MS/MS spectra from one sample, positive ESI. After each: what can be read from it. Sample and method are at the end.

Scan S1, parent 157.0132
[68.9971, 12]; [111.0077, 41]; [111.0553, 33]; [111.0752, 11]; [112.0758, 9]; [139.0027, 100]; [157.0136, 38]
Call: Ion formula C6H5O5+; adduct and structure open. May be an in-source fragment.
Fragment ions: 68.9971: C3HO2+ (C3H4O3 lost); 111.0077: C5H3O3+ (CH2O2 lost); 157.0136: C6H5O5+ precursor

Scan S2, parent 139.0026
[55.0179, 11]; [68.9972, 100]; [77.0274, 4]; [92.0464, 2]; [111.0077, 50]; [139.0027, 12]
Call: Ion formula C6H3O4+; adduct and structure open. May be an in-source fragment.
Fragment ions: 55.0179: C3H3O+ (C3O3 lost); 68.9972: C3HO2+ (C3H2O2 lost); 111.0077: C5H3O3+ (CO lost); 139.0027: C6H3O4+ precursor

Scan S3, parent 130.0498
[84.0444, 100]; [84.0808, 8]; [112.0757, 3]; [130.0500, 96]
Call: C5H8NO3+; most likely C5H7NO3 as [M+H]+. No structure assigned.
Fragment ions: 84.0444: C4H6NO+ (CH2O2 lost); 130.0500: C5H8NO3+ precursor
Structure candidates for C5H7NO3 [M+H]+, most likely first: Pyroglutamic acid, O=C1CCC(C(=O)O)N1: 0.10; other: 0.90

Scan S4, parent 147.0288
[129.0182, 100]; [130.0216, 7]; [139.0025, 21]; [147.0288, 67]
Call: Ion formula C5H7O5+; adduct and structure open. May be an in-source fragment.
Fragment ions: 129.0182: C5H5O4+ (H2O lost); 147.0288: C5H7O5+ precursor

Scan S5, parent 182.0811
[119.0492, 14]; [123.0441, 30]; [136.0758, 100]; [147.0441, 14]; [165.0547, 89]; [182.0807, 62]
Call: [M+H]+, C9H11NO3, NC(Cc1ccc(O)cc1)C(=O)O, Tyrosine [level 2]. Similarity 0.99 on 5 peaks.
Fragment ions: 119.0492: C8H7O+ (CH5NO2 lost); 123.0441: C7H7O2+ (C2H5NO lost); 136.0758: C8H10NO+ (CH2O2 lost); 147.0441: C9H7O2+ (H2O + NH3 lost); 165.0547: C9H9O3+ (NH3 lost); 182.0807: C9H12NO3+ precursor

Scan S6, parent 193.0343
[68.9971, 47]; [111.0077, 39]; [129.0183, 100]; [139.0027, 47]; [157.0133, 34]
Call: Level 2: Citric acid | C6H8O7 | [M+H]+ | O=C(O)CC(O)(CC(=O)O)C(=O)O. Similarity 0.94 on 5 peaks.
Fragment ions: 68.9971: C3HO2+; 111.0077: C5H3O3+ (CH6O4 lost); 129.0183: C5H5O4+ (CH2O2 + H2O lost); 157.0133: C6H5O5+ (2 H2O lost)

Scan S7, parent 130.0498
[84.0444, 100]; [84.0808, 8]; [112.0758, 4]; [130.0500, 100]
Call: C5H8NO3+; most likely C5H7NO3 as [M+H]+. No structure assigned.
Fragment ions: 84.0444: C4H6NO+ (CH2O2 lost); 130.0500: C5H8NO3+ precursor
Structure candidates for C5H7NO3 [M+H]+, most likely first: Pyroglutamic acid, O=C1CCC(C(=O)O)N1: 0.11; 4-Oxoproline, O=C1CNC(C(=O)O)C1: 0.04; other: 0.85

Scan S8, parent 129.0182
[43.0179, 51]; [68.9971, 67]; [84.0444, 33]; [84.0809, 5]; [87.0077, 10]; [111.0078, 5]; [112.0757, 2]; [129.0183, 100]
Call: Ion formula C5H5O4+; adduct and structure open.
Fragment ions: 43.0179: C2H3O+ (C3H2O3 lost); 68.9971: C3HO2+ (C2H4O2 lost); 87.0077: C3H3O3+ (C2H2O lost); 111.0078: C5H3O3+ (H2O lost); 129.0183: C5H5O4+ precursor
Structure candidates for C5H4O4 [M+H]+, most likely first: 4,5-dihydroxypyran-2-one, O=c1cc(O)c(O)co1: 0.17; O=c1cc(O)oc(O)c1 (in silico): 0.16; 2-methylidene-1,3-dioxane-4,6-dione, C=C1OC(=O)CC(=O)O1: 0.04; other: 0.63

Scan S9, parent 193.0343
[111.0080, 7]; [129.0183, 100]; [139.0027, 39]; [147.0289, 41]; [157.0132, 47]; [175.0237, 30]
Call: [M+H]+ of Citric acid (C6H8O7); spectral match. O=C(O)CC(O)(CC(=O)O)C(=O)O. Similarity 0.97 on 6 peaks.
Fragment ions: 111.0080: C5H3O3+ (CH6O4 lost); 129.0183: C5H5O4+ (CH2O2 + H2O lost); 147.0289: C5H7O5+ (CH2O2 lost); 157.0132: C6H5O5+ (2 H2O lost); 175.0237: C6H7O6+ (H2O lost)

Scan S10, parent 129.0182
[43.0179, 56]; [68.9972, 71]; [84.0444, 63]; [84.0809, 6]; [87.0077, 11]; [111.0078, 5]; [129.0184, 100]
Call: Ion formula C5H5O4+; adduct and structure open.
Fragment ions: 43.0179: C2H3O+ (C3H2O3 lost); 68.9972: C3HO2+ (C2H4O2 lost); 87.0077: C3H3O3+ (C2H2O lost); 111.0078: C5H3O3+ (H2O lost); 129.0184: C5H5O4+ precursor
Structure candidates for C5H4O4 [M+H]+, most likely first: 4,5-dihydroxypyran-2-one, O=c1cc(O)c(O)co1: 0.17; O=c1cc(O)oc(O)c1 (in silico): 0.16; 2-methylidene-1,3-dioxane-4,6-dione, C=C1OC(=O)CC(=O)O1: 0.04; other: 0.63

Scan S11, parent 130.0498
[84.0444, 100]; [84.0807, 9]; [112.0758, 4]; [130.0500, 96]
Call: C5H8NO3+; most likely C5H7NO3 as [M+H]+. No structure assigned.
Fragment ions: 84.0444: C4H6NO+ (CH2O2 lost); 130.0500: C5H8NO3+ precursor

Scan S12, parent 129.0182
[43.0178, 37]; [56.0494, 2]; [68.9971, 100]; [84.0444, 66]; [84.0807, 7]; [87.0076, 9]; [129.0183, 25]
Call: Ion formula C5H5O4+; adduct and structure open.
Fragment ions: 43.0178: C2H3O+ (C3H2O3 lost); 68.9971: C3HO2+ (C2H4O2 lost); 87.0076: C3H3O3+ (C2H2O lost); 129.0183: C5H5O4+ precursor
Structure candidates for C5H4O4 [M+H]+, most likely first: 4,5-dihydroxypyran-2-one, O=c1cc(O)c(O)co1: 0.17; O=c1cc(O)oc(O)c1 (in silico): 0.16; 2-methylidene-1,3-dioxane-4,6-dione, C=C1OC(=O)CC(=O)O1: 0.04; other: 0.63

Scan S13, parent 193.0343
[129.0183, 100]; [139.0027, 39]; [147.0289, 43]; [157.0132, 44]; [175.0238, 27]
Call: Putatively Citric acid (C6H8O7, [M+H]+): O=C(O)CC(O)(CC(=O)O)C(=O)O. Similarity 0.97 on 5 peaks.
Fragment ions: 129.0183: C5H5O4+ (CH2O2 + H2O lost); 147.0289: C5H7O5+ (CH2O2 lost); 157.0132: C6H5O5+ (2 H2O lost); 175.0238: C6H7O6+ (H2O lost)

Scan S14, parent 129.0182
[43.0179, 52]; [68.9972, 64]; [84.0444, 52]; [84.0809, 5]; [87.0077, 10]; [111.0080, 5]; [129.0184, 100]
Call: Ion formula C5H5O4+; adduct and structure open.
Fragment ions: 43.0179: C2H3O+ (C3H2O3 lost); 68.9972: C3HO2+ (C2H4O2 lost); 87.0077: C3H3O3+ (C2H2O lost); 111.0080: C5H3O3+ (H2O lost); 129.0184: C5H5O4+ precursor
Structure candidates for C5H4O4 [M+H]+, most likely first: 4,5-dihydroxypyran-2-one, O=c1cc(O)c(O)co1: 0.17; O=c1cc(O)oc(O)c1 (in silico): 0.16; 2-methylidene-1,3-dioxane-4,6-dione, C=C1OC(=O)CC(=O)O1: 0.04; other: 0.63

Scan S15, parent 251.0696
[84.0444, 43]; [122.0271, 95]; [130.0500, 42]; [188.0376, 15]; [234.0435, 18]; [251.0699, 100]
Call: Putatively gamma-Glutamylcysteine (C8H14N2O5S, [M+H]+): NC(CCC(=O)NC(CS)C(=O)O)C(=O)O. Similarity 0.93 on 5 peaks.
Fragment ions: 84.0444: C4H6NO+; 122.0271: C3H8NO2S+; 130.0500: C5H8NO3+ from *C(=O)CCC(N)C(=O)O; 188.0376: C7H10NO3S+ (CH5NO2 lost); 234.0435: C8H12NO5S+ (NH3 lost); 251.0699: C8H15N2O5S+ precursor

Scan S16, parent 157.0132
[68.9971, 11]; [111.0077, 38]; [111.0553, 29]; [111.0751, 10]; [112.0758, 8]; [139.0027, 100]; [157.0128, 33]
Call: Ion formula C6H5O5+; adduct and structure open. May be an in-source fragment.
Fragment ions: 68.9971: C3HO2+ (C3H4O3 lost); 111.0077: C5H3O3+ (CH2O2 lost); 157.0128: C6H5O5+ precursor

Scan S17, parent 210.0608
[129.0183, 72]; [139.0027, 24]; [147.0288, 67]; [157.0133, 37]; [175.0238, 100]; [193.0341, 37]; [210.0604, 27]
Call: C6H8O7, seen as [M+NH4]+. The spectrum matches Citric acid, O=C(O)CC(O)(CC(=O)O)C(=O)O (MSI level 2). Stereochemistry is not determined. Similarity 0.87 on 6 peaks.
Fragment ions: 129.0183: C5H5O4+ (CH7NO3 lost); 147.0288: C5H7O5+ (CH5NO2 lost); 157.0133: C6H5O5+ (2 H2O + NH3 lost); 175.0238: C6H7O6+ (H2O + NH3 lost); 193.0341: C6H9O7+ (NH3 lost); 210.0604: C6H12NO7+ precursor

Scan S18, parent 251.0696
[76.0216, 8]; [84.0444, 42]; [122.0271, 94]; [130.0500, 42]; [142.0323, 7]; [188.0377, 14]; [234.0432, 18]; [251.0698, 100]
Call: Putatively gamma-Glutamylcysteine (C8H14N2O5S, [M+H]+): C(=O)(O)C(N)CCC(=O)NC(CS)C(=O)O. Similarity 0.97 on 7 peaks.
Fragment ions: 76.0216: C2H6NS+; 84.0444: C4H6NO+; 122.0271: C3H8NO2S+; 130.0500: C5H8NO3+ from *C(=O)CCC(N)C(=O)O; 142.0323: C6H8NOS+; 188.0377: C7H10NO3S+ (CH5NO2 lost); 234.0432: C8H12NO5S+ (NH3 lost); 251.0698: C8H15N2O5S+ precursor

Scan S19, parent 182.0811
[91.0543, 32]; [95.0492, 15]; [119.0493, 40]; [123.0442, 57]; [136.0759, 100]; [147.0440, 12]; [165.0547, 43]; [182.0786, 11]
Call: Ion formula C9H12NO3+; adduct and structure open.
Fragment ions: 91.0543: C7H7+ (C2H5NO3 lost); 95.0492: C6H7O+ (C3H5NO2 lost); 119.0493: C8H7O+ (CH5NO2 lost); 123.0442: C7H7O2+ (C2H5NO lost); 136.0759: C8H10NO+ (CH2O2 lost); 147.0440: C9H7O2+ (H2O + NH3 lost); 165.0547: C9H9O3+ (NH3 lost)

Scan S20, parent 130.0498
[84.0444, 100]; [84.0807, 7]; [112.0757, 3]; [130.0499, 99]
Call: Ion formula C5H8NO3+; adduct and structure open. Likely class: Carboxylic acids and derivatives.
Fragment ions: 84.0444: C4H6NO+ (CH2O2 lost); 130.0499: C5H8NO3+ precursor
Structure candidates, most likely first: Pyroglutamic acid, O=C1CCC(C(=O)O)N1 as [M+H]+: 0.14; glutamic acid, NC(CCC(=O)O)C(=O)O as [M+H-H2O]+: 0.13; 4-hydroxy-2,3-dihydro-1H-pyrrole-2-carboxylic acid, O=C(O)C1CC(O)=CN1 as [M+H]+: 0.03; other: 0.70

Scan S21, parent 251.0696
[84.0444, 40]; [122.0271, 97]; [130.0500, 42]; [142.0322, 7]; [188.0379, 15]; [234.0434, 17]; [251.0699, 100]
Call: gamma-Glutamylcysteine, C8H14N2O5S, [M+H]+, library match (level 2). SMILES NC(CCC(=O)NC(CS)C(=O)O)C(=O)O. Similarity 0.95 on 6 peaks.
Fragment ions: 84.0444: C4H6NO+; 122.0271: C3H8NO2S+; 130.0500: C5H8NO3+ from *C(=O)CCC(N)C(=O)O; 142.0322: C6H8NOS+; 188.0379: C7H10NO3S+ (CH5NO2 lost); 234.0434: C8H12NO5S+ (NH3 lost); 251.0699: C8H15N2O5S+ precursor

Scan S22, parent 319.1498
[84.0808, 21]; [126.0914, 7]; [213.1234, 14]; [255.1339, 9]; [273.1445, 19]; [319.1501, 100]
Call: C13H23N2O7+; most likely C13H22N2O7 as [M+H]+. No structure assigned.
Fragment ions: 84.0808: C5H10N+; 126.0914: C7H12NO+; 213.1234: C10H17N2O3+; 255.1339: C12H19N2O4+ (CH2O2 + H2O lost); 273.1445: C12H21N2O5+ (CH2O2 lost); 319.1501: C13H23N2O7+ precursor
Structure candidates for C13H22N2O7 [M+H]+, most likely first: CC(=O)NC(CCCCNC(CCC(=O)O)C(=O)O)C(=O)O (in silico): 0.20; CC(=O)NCCCCC(NC(CCC(=O)O)C(=O)O)C(=O)O (in silico): 0.04; other: 0.76

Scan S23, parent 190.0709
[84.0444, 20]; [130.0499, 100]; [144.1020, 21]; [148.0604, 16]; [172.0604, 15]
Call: C7H12NO5+; most likely C7H11NO5 as [M+H]+. No structure assigned.
Fragment ions: 84.0444: C4H6NO+; 130.0499: C5H8NO3+ (C2H4O2 lost); 148.0604: C5H10NO4+ (C2H2O lost); 172.0604: C7H10NO4+ (H2O lost)

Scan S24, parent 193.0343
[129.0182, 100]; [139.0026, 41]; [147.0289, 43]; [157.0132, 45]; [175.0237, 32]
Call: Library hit: Citric acid; C6H8O7; [M+H]+; O=C(O)CC(O)(CC(=O)O)C(=O)O. Regioisomers cannot be ruled out by MS2. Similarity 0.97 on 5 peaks.
Fragment ions: 129.0182: C5H5O4+ (CH2O2 + H2O lost); 147.0289: C5H7O5+ (CH2O2 lost); 157.0132: C6H5O5+ (2 H2O lost); 175.0237: C6H7O6+ (H2O lost)

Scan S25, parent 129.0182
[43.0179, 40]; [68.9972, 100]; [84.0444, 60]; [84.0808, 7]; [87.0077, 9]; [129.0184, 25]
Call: Ion formula C5H5O4+; adduct and structure open.
Fragment ions: 43.0179: C2H3O+ (C3H2O3 lost); 68.9972: C3HO2+ (C2H4O2 lost); 87.0077: C3H3O3+ (C2H2O lost); 129.0184: C5H5O4+ precursor
Structure candidates for C5H4O4 [M+H]+, most likely first: 4,5-dihydroxypyran-2-one, O=c1cc(O)c(O)co1: 0.17; O=c1cc(O)oc(O)c1 (in silico): 0.16; 2-methylidene-1,3-dioxane-4,6-dione, C=C1OC(=O)CC(=O)O1: 0.04; other: 0.63

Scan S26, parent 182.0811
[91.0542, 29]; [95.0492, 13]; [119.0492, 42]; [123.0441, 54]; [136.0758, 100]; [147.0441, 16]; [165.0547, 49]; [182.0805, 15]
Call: Ion formula C9H12NO3+; adduct and structure open.
Fragment ions: 91.0542: C7H7+ (C2H5NO3 lost); 95.0492: C6H7O+ (C3H5NO2 lost); 119.0492: C8H7O+ (CH5NO2 lost); 123.0441: C7H7O2+ (C2H5NO lost); 136.0758: C8H10NO+ (CH2O2 lost); 147.0441: C9H7O2+ (H2O + NH3 lost); 165.0547: C9H9O3+ (NH3 lost); 182.0805: C9H12NO3+ precursor

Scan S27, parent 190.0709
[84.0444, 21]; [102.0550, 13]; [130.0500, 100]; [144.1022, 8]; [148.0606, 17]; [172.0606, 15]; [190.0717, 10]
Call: [M+H]+, C7H11NO5, CC(=O)NC(CCC(=O)O)C(=O)O, N-acetyl-dl-glutamic acid [level 2]. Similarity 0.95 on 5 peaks.
Fragment ions: 84.0444: C4H6NO+; 102.0550: C4H8NO2+ (C3H4O3 lost); 130.0500: C5H8NO3+ from *CC(NC(C)=O)C(=O)O; 148.0606: C5H10NO4+ (C2H2O lost); 172.0606: C7H10NO4+ (H2O lost); 190.0717: C7H12NO5+ precursor

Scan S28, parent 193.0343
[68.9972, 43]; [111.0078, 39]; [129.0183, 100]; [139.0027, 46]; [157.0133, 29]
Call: Level 2: Citric acid | C6H8O7 | [M+H]+ | O=C(O)CC(O)(CC(=O)O)C(=O)O. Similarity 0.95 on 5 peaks.
Fragment ions: 68.9972: C3HO2+; 111.0078: C5H3O3+ (CH6O4 lost); 129.0183: C5H5O4+ (CH2O2 + H2O lost); 157.0133: C6H5O5+ (2 H2O lost)

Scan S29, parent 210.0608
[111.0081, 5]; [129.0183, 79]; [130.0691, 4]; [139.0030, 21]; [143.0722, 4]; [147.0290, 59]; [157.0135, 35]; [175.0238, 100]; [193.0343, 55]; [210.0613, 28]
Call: Citric acid, C6H8O7, [M+NH4]+, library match (level 2). SMILES O=C(O)CC(O)(CC(=O)O)C(=O)O. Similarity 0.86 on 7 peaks.
Fragment ions: 111.0081: C5H3O3+ (CH9NO4 lost); 129.0183: C5H5O4+ (CH7NO3 lost); 147.0290: C5H7O5+ (CH5NO2 lost); 157.0135: C6H5O5+ (2 H2O + NH3 lost); 175.0238: C6H7O6+ (H2O + NH3 lost); 193.0343: C6H9O7+ (NH3 lost); 210.0613: C6H12NO7+ precursor
